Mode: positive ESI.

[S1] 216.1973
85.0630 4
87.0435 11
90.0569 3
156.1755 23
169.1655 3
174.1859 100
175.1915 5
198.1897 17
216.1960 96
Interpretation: Ion C12H26NO2+, likely [M+H]+ of C12H25NO2; structure open. Class: Carboxylic acids and derivatives. (p = 0.99). Observed at 3.1 min.
Ranked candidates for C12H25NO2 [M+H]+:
CCCCCCCCN(CCO)C(C)=O (in silico), p=0.20
none of these, p=0.80
Assigned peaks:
216.1960 C12H26NO2+ precursor
174.1859 C10H24NO+ loss of C2H2O
156.1755 C10H22N+ loss of C2H4O2
87.0435 C4H7O2+

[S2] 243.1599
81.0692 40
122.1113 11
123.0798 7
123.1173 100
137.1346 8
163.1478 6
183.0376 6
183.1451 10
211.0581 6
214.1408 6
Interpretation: Ion C13H23O4+, likely [M+H]+ of C13H22O4; structure open. (p = 0.92). Observed at 3.3 min.
Ranked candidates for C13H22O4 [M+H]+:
[2-(acetyloxymethyl)-3-methylcyclohexyl]methyl acetate, CC(=O)OCC1CCCC(C)C1COC(C)=O, p=0.07
[2-(acetyloxymethyl)cycloheptyl]methyl acetate, CC(=O)OCC1CCCCCC1COC(C)=O, p=0.03
none of these, p=0.90
Assigned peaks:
163.1478 C12H19+ loss of CH4O4
123.1173 C9H15+
123.0798 C8H11O+
81.0692 C6H9+

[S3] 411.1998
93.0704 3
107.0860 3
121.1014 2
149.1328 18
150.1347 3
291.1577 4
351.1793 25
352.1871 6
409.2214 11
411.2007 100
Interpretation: Ion C19H32NaO8+, likely [M+Na]+ of C19H32O8; structure open. Class: Carboxylic acids and derivatives. (p = 0.97). Observed at 3.5 min.
Assigned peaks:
411.2007 C19H32NaO8+ precursor
149.1328 C11H17+
121.1014 C9H13+
107.0860 C8H11+
93.0704 C7H9+

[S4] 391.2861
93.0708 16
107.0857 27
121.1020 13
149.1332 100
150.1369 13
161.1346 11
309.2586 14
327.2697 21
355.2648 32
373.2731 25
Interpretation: Ion C24H39O4+, likely [M+H]+ of C24H38O4; structure open. Class: Steroids and steroid derivatives. (p = 0.95). Observed at 3.5 min.
Ranked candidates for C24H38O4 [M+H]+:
12-Ketolithocholic acid, CC(CCC(=O)O)C1CCC2C3CCC4CC(O)CCC4(C)C3CC(=O)C12C, p=0.21
3beta-Hydroxy-11-oxo-5beta-cholan-24-oic Acid, CC(CCC(=O)O)C1CCC2C3CCC4CC(O)CCC4(C)C3C(=O)CC12C, p=0.06
3a,7k-chenodeoxy-cholic-acid, CC(CCC(=O)O)C1CCC2C3C(=O)CC4CC(O)CCC4(C)C3CCC12C, p=0.06
7beta-Hydroxy-12-oxo-5beta-cholan-24-oic Acid, CC(CCC(=O)O)C1CCC2C3C(O)CC4CCCCC4(C)C3CC(=O)C12C, p=0.03
none of these, p=0.64
Assigned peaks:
373.2731 C24H37O3+ loss of H2O
355.2648 C24H35O2+ loss of 2 H2O
327.2697 C23H35O+ loss of CH2O2 + H2O
309.2586 C23H33+ loss of CH6O4
149.1332 C11H17+
121.1020 C9H13+
107.0857 C8H11+
93.0708 C7H9+

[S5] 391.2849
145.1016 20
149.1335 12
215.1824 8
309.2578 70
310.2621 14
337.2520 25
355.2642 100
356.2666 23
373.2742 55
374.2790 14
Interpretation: [M+H]+ of 12-Ketolithocholic acid (C24H38O4); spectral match. C1C(=O)C2(C)C(C(C)CCC(=O)O)CCC2C2CCC3CC(O)CCC3(C)C12. Class: Steroids and steroid derivatives. Observed at 3.5 min.
Assigned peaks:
373.2742 C24H37O3+ loss of H2O
355.2642 C24H35O2+ loss of 2 H2O
337.2520 C24H33O+ loss of 3 H2O
309.2578 C23H33+ loss of CH6O4
145.1016 C11H13+

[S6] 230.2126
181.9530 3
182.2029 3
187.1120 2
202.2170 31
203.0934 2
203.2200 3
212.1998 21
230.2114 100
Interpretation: Ion C13H28NO2+, likely [M+H]+ of C13H27NO2; structure open. (p = 0.96). Observed at 3.6 min.
Assigned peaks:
230.2114 C13H28NO2+ precursor
212.1998 C13H26NO+ loss of H2O
202.2170 C12H28NO+ loss of CO

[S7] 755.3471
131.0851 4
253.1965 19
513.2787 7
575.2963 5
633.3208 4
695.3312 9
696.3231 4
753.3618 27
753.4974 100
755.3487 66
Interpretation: Unknown. Observed at 3.9 min.

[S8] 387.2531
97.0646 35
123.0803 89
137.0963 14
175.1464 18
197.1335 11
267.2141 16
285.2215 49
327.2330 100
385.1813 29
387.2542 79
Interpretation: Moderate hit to Medroxyprogesterone acetate, CC(=O)OC1(C(C)=O)CCC2C3CC(C)C4=CC(=O)CCC4(C)C3CCC21C; C24H34O4 as [M+H]+. The formula is firmer than the structure. The spectrum does not separate it from CC(=O)OC1(C(C)=O)CCC2C3CC(C)=C4CC(=O)CCC4(C)C3CCC21C. Compound class: Lipids and lipid-like molecules > Steroids and steroid derivatives. Observed at 4.0 min.
Assigned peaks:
387.2542 C24H35O4+ precursor
327.2330 C22H31O2+ loss of C2H4O2
285.2215 C20H29O+
197.1335 C15H17+
137.0963 C9H13O+
123.0803 C8H11O+
97.0646 C6H9O+

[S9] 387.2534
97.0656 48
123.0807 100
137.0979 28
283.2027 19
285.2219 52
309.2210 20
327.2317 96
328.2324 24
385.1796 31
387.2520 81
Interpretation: Level 3: C24H34O4 | [M+H]+ | Medroxyprogesterone acetate or isomer | CC(=O)OC1(C(C)=O)CCC2C3CC(C)C4=CC(=O)CCC4(C)C3CCC21C Ambiguous: CC(=O)OC1(C(C)=O)CCC2C3CC(C)=C4CC(=O)CCC4(C)C3CCC21C fits too. Compound class: Lipids and lipid-like molecules / Steroids and steroid derivatives. Observed at 4.0 min.
Assigned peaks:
387.2520 C24H35O4+ precursor
327.2317 C22H31O2+ loss of C2H4O2
309.2210 C22H29O+ loss of C2H6O3
285.2219 C20H29O+
123.0807 C8H11O+
97.0656 C6H9O+

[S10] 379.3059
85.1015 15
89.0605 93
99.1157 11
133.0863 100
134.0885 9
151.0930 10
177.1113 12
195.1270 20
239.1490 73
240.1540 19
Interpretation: Ion C20H43O6+, likely [M+H]+ of C20H42O6; structure open. Class: Organooxygen compounds. (p = 0.96). Observed at 4.0 min.
Ranked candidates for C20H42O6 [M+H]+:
2-[2-[2-[2-(2-decoxyethoxy)ethoxy]ethoxy]ethoxy]ethanol, CCCCCCCCCCOCCOCCOCCOCCOCCO, p=0.43
CCCCCCCCC(C)OCCOCCOCCOCCOCCO, p=0.17
CCCCCCC(C)CCOCCOCCOCCOCCOCCO, p=0.04
none of these, p=0.36
Assigned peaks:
239.1490 C10H23O6+
177.1113 C8H17O4+
133.0863 C6H13O3+
99.1157 C7H15+
89.0605 C4H9O2+
85.1015 C6H13+

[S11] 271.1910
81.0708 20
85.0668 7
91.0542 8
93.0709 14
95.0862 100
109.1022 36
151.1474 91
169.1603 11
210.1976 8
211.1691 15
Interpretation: Ion C15H27O4+, likely [M+H]+ of C15H26O4; structure open. (p = 0.90). Observed at 4.0 min.
Ranked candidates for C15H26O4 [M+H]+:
[(Z)-2-acetyloxyundec-5-enyl] acetate, CCCCCC=CCCC(COC(C)=O)OC(C)=O, p=0.08
CC(=O)OCCC1C(C)(C)CCCC1(C)OC(C)=O, p=0.04
CCCCCC=CCC(CCOC(C)=O)OC(C)=O (in silico), p=0.03
none of these, p=0.85
Assigned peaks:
211.1691 C13H23O2+ loss of C2H4O2
151.1474 C11H19+
95.0862 C7H11+
91.0542 C7H7+
81.0708 C6H9+

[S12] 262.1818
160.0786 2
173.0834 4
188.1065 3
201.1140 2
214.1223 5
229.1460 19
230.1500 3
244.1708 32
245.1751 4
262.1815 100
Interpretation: Ion C16H24NO2+, likely [M+H]+ of C16H23NO2; structure open. (p = 0.93). Observed at 4.1 min.
Assigned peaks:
262.1815 C16H24NO2+ precursor
244.1708 C16H22NO+ loss of H2O
229.1460 C15H19NO+•
214.1223 C14H16NO+ loss of C2H8O
188.1065 C12H14NO+ loss of C4H10O
173.0834 C11H11NO+•

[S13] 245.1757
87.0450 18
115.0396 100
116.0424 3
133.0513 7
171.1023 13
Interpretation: Ion C13H25O4+, likely [M+H]+ of C13H24O4; structure open. Class: Fatty Acyls. (p = 0.99). Observed at 4.3 min.
Ranked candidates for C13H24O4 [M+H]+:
dibutyl pentanedioate, CCCCOC(=O)CCCC(=O)OCCCC, p=0.11
bis(2-methylpropyl) pentanedioate, CC(C)COC(=O)CCCC(=O)OCC(C)C, p=0.09
dibutyl 2-methylbutanedioate, CCCCOC(=O)CC(C)C(=O)OCCCC, p=0.06
none of these, p=0.74
Assigned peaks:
171.1023 C9H15O3+ loss of C4H10O
115.0396 C5H7O3+
87.0450 C4H7O2+

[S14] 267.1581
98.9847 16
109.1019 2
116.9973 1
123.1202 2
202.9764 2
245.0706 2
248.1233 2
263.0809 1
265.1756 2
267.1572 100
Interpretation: Ion C13H24NaO4+, likely [M+Na]+ of C13H24O4; structure open. Class: Fatty Acyls. Another ion of the same compound would help confirm this. (p = 0.91). Observed at 4.3 min.
Assigned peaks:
267.1572 C13H24NaO4+ precursor
109.1019 C8H13+

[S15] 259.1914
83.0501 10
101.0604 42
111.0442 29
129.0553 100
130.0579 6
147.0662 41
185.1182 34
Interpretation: [M+H]+, C14H26O4, O=C(CCCCC(=O)OCCCC)OCCCC, dibutyladipate [level 2]. Belongs to Lipids and lipid-like molecules > Fatty Acyls. Observed at 4.5 min.
Assigned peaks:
129.0553 C6H9O3+
111.0442 C6H7O2+
101.0604 C5H9O2+ (*C(=O)OCCCC)
83.0501 C5H7O+

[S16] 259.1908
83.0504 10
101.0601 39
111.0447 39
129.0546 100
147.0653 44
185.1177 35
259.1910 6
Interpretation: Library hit: dibutyladipate; C14H26O4; [M+H]+; CCCCOC(=O)CCCCC(=O)OCCCC. Compound class: Fatty Acyls. Observed at 4.6 min.
Assigned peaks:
259.1910 C14H27O4+ precursor
185.1177 C10H17O3+ (*C(=O)CCCCC(=O)OCCCC)
147.0653 C6H11O4+
129.0546 C6H9O3+
111.0447 C6H7O2+
101.0601 C5H9O2+ (*C(=O)OCCCC)

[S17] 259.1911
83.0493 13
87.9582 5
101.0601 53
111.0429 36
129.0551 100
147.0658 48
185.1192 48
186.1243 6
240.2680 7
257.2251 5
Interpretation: Putatively dibutyladipate (C14H26O4, [M+H]+): CCCCOC(=O)CCCCC(=O)OCCCC. Compound class: Lipids and lipid-like molecules > Fatty Acyls. Observed at 4.6 min.
Assigned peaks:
147.0658 C6H11O4+
129.0551 C6H9O3+
111.0429 C6H7O2+
101.0601 C5H9O2+ (*C(=O)OCCCC)
83.0493 C5H7O+

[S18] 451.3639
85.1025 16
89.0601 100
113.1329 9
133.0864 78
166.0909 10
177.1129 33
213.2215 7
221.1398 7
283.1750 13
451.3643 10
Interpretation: Composition C24H51O7+; not identified further. Class: Organooxygen compounds. (p = 1.00). Observed at 4.7 min.
Assigned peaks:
451.3643 C24H51O7+ precursor
283.1750 C12H27O7+
213.2215 C14H29O+
113.1329 C8H17+

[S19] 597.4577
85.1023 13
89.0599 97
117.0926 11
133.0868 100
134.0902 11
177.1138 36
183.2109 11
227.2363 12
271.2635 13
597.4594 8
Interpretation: Ion C31H65O10+, likely [M+H]+ of C31H64O10; structure open. Class: Organooxygen compounds. (p = 0.98). Observed at 4.9 min.
Ranked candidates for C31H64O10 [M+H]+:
CCCCCCCCCCCCCOCCOCCOCCOCCOCCOCCOCCOCCOCCO, p=0.24
CC(C)CCCCCCCCCCOCCOCCOCCOCCOCCOCCOCCOCCOCCO, p=0.04
CCCCCCCCCCC(C)COCCOCCOCCOCCOCCOCCOCCOCCOCCO, p=0.03
none of these, p=0.69
Assigned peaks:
597.4594 C31H65O10+ precursor
271.2635 C17H35O2+
227.2363 C15H31O+
183.2109 C13H27+
133.0868 C6H13O3+
89.0599 C4H9O2+

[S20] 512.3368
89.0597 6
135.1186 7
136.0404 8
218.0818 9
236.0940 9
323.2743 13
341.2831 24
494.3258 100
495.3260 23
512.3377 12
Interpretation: Ion C31H46NO5+, likely [M+H]+ of C31H45NO5; structure open. Class: Steroids and steroid derivatives. (p = 0.97). Observed at 4.9 min.
Ranked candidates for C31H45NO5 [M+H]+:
CC(CCC(=O)Nc1ccc(O)c(C(=O)O)c1)C1CCC2C3CCC4CC(O)CCC4(C)C3CCC12C (in silico), p=0.15
CC(CCC(=O)Nc1ccc(O)c(C(=O)O)c1)C1CCC2C3C(O)CC4CCCCC4(C)C3CCC12C, p=0.03
none of these, p=0.82
Assigned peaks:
512.3377 C31H46NO5+ precursor
494.3258 C31H44NO4+ loss of H2O
341.2831 C24H37O+
323.2743 C24H35+
218.0818 C12H12NO3+

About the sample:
Organism or sample type: Homo sapiens
MS platform: maXis
Extract: 90% ethanol
Material: feces (swab extract)
Project: AMG 500 09202016
Accession: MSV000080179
